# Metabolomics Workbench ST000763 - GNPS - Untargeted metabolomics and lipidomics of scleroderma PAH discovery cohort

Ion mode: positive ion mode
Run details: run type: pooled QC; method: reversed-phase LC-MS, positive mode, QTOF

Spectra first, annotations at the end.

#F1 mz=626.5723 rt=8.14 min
**Vs (> 50 %)** 591.534 [C38H71O4+ loss of H2O + NH3]
**S (15–50 %)** 327.288 [C20H39O3+], 339.290 [C21H39O3+], 626.572 [precursor]
**M (4–15 %)** 609.539
#F2 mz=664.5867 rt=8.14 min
**Vs (> 50 %)** 629.548 [C41H73O4+ loss of H2O + NH3]
**S (15–50 %)** 664.582 [precursor]
**M (4–15 %)** 264.268 [C18H34N+], 337.270, 339.290 [C21H39O3+], 365.303 [C23H41O3+], 367.319 [C23H43O3+], 628.599, 646.612, 647.557
#F3 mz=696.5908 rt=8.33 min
**Vs (> 50 %)** 581.538
**S (15–50 %)** 369.351 [C27H45+], 655.315
**M (4–15 %)** 100.113, 381.316 [C27H41O+], 511.240, 567.299, 579.533 [C37H71O4+], 623.367, 632.635, 661.555 [C45H73O3+ loss of H2O + NH3], 679.435
#F4 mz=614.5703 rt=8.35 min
**Vs (> 50 %)** 579.534 [C37H71O4+ loss of H2O + NH3]
**S (15–50 %)** 313.274 [C19H37O3+], 341.305 [C21H41O3+], 614.571 [precursor]
**M (4–15 %)** 327.289 [C20H39O3+], 597.542
#F5 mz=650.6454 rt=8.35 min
**Vs (> 50 %)** 632.626, 650.637
**S (15–50 %)** 264.269 [C18H34N+]
**M (4–15 %)** 252.265, 265.272, 282.281 [C18H36NO+], 563.402, 614.627 [C42H80NO+ loss of 2 H2O]
#F6 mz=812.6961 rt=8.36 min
**Vs (> 50 %)** 794.684 [C48H92NO7+ loss of H2O]
**S (15–50 %)** 264.269 [C18H34N+], 632.632 [C42H82NO2+], 812.694 [precursor]
**M (4–15 %)** 614.620, 650.643 [C42H84NO3+]
#F7 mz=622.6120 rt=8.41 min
**Vs (> 50 %)** 264.268 [C18H34N+], 604.599
**S (15–50 %)** 586.589 [C40H76NO+ loss of 2 H2O], 622.611 [precursor]
**M (4–15 %)** 252.268 [C17H34N+], 282.279 [C18H36NO+], 574.589 [C39H76NO+ loss of CH4O2]
#F8 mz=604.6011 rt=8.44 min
**Vs (> 50 %)** 604.602 [precursor]
**S (15–50 %)** 264.268 [C18H34N+]
**M (4–15 %)** 236.236 [C16H30N+], 282.279 [C18H36NO+], 586.590 [C40H76NO+ loss of H2O]
**W (≤ 4 %)** 250.253 [C17H32N+], 252.268 [C17H34N+], 254.245, 574.591 [C39H76NO+ loss of CH2O]
#F9 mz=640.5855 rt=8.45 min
**Vs (> 50 %)** 605.548 [C39H73O4+ loss of H2O + NH3]
**S (15–50 %)** 341.305 [C21H41O3+]
**M (4–15 %)** 339.290 [C21H39O3+], 640.585 [precursor]
#F10 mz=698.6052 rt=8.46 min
**Vs (> 50 %)** 369.351 [C27H45+], 698.606 [precursor]
**M (4–15 %)** 295.226 [C18H31O3+], 663.569 [C45H75O3+ loss of H2O + NH3]
#F11 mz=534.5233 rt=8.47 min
**Vs (> 50 %)** 534.525 [precursor]
**S (15–50 %)** 264.269 [C18H34N+], 516.517 [C35H66NO+ loss of H2O]
**M (4–15 %)** 282.282
**W (≤ 4 %)** 88.114, 143.152, 252.270 [C17H34N+], 270.279 [C17H36NO+], 294.277, 517.402, 517.418
#F12 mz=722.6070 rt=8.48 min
**Vs (> 50 %)** 369.352 [C27H45+], 722.605 [precursor]
**M (4–15 %)** 301.212, 319.227 [C20H31O3+], 687.568 [C47H75O3+ loss of H2O + NH3]

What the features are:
F1 (626.5723): Ion C38H76NO5+, likely [M+NH4]+ of C38H72O5; structure open. Class: Glycerolipids.
F2 (664.5867): Ion formula probably C41H78NO5+.
F3 (696.5908): Composition C45H78NO4+; not identified further. Class: Steroids and steroid derivatives.
F4 (614.5703): diacylglycerol; DG 16:0_18:0; C37H72O5; [M+NH4]+. Branching and the place of the chain on the backbone are not determined.
F5 (650.6454): Level 3: Cer 18:1;O2/24:0 | C42H83NO3 | [M+H]+.
F6 (812.6961): Ion C48H94NO8+, likely [M+H]+ of C48H93NO8; structure open.
F7 (622.6120): Fragments are those of a ceramide. Mass fits Cer 18:1;O2/22:0, C40H79NO3, as [M+H]+.
F8 (604.6011): Composition C40H78NO2+; not identified further. Class: Sphingolipids.
F9 (640.5855): Ion C39H78NO5+, likely [M+NH4]+ of C39H74O5; structure open. Class: Glycerolipids.
F10 (698.6052): Ion C45H80NO4+, likely [M+NH4]+ of C45H76O4; structure open.
F11 (534.5233): Cer 18:1;O2/17:0, C35H69NO3, [M+H-H2O]+; ceramide by its class-specific fragments.
F12 (722.6070): [M+NH4]+ of CE 20:4;O2, C47H76O4.
